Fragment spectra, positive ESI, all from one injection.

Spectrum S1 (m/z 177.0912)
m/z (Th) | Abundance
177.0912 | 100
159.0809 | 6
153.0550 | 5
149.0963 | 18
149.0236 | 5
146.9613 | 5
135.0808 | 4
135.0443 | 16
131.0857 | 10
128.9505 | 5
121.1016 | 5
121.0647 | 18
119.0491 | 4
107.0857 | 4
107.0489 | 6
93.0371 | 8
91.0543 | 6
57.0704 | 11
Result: Ion formula C11H13O2+; adduct and structure open. Confidence 1.00. Eluted at 2.9 min.
Peaks:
  57.0704 C4H9+ loss of C7H4O2
  91.0543 C7H7+ loss of C4H6O2
  107.0489 C7H7O+ loss of C4H6O
  107.0857 C8H11+ loss of C3H2O2
  119.0491 C8H7O+ loss of C3H6O
  121.0647 C8H9O+ loss of C3H4O
  121.1016 C9H13+ loss of C2O2
  131.0857 C10H11+ loss of CH2O2
  135.0443 C8H7O2+ loss of C3H6
  135.0808 C9H11O+ loss of C2H2O
  149.0963 C10H13O+ loss of CO
  159.0809 C11H11O+ loss of H2O
  177.0912 precursor

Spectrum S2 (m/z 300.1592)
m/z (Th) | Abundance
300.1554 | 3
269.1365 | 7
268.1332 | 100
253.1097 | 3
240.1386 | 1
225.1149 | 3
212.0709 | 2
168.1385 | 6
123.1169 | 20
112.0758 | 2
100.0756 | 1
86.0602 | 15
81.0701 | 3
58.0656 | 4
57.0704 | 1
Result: Likely formula C18H21NO3 ([M+H]+, ion C18H22NO3+). Class: Benzene and substituted derivatives. Confidence 0.97. Eluted at 3.0 min.
Peaks:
  58.0656 C3H8N+
  86.0602 C4H8NO+
  123.1169 C9H15+ loss of C9H7NO3
  168.1385 C10H18NO+ loss of C8H4O2
  268.1332 C17H18NO2+ loss of CH4O
Structure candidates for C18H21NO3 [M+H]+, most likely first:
  COC(=O)C1=C(O)C(=Cc2ccc(C(C)(C)C)cc2)N=C1C (0.32)
  none of these (0.68)

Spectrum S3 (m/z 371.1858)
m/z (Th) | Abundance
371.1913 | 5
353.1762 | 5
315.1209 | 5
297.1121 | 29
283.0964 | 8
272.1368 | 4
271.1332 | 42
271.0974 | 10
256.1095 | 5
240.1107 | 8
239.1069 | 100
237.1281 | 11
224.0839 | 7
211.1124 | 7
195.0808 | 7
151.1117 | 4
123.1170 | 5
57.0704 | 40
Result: Tentative composition C22H27O5+. Confidence 0.82. Eluted at 3.0 min.
Peaks:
  57.0704 C4H9+
  123.1170 C9H15+
  151.1117 C10H15O+
  195.0808 C14H11O+ loss of C8H16O4
  211.1124 C15H15O+ loss of C7H12O4
  237.1281 C17H17O+ loss of C5H10O4
  239.1069 C16H15O2+ loss of C6H12O3
  271.0974 C16H15O4+ loss of C6H12O
  271.1332 C17H19O3+ loss of C5H8O2
  283.0964 C17H15O4+ loss of C5H12O
  297.1121 C18H17O4+ loss of C4H10O
  315.1209 C18H19O5+ loss of C4H8
  353.1762 C22H25O4+ loss of H2O

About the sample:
Source given for the study: environmental samples
MS platform: Q Exactive
Preparation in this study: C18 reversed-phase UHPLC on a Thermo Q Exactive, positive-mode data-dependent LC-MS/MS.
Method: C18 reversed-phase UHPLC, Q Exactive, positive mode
Title: EMP 500 Metabolomics
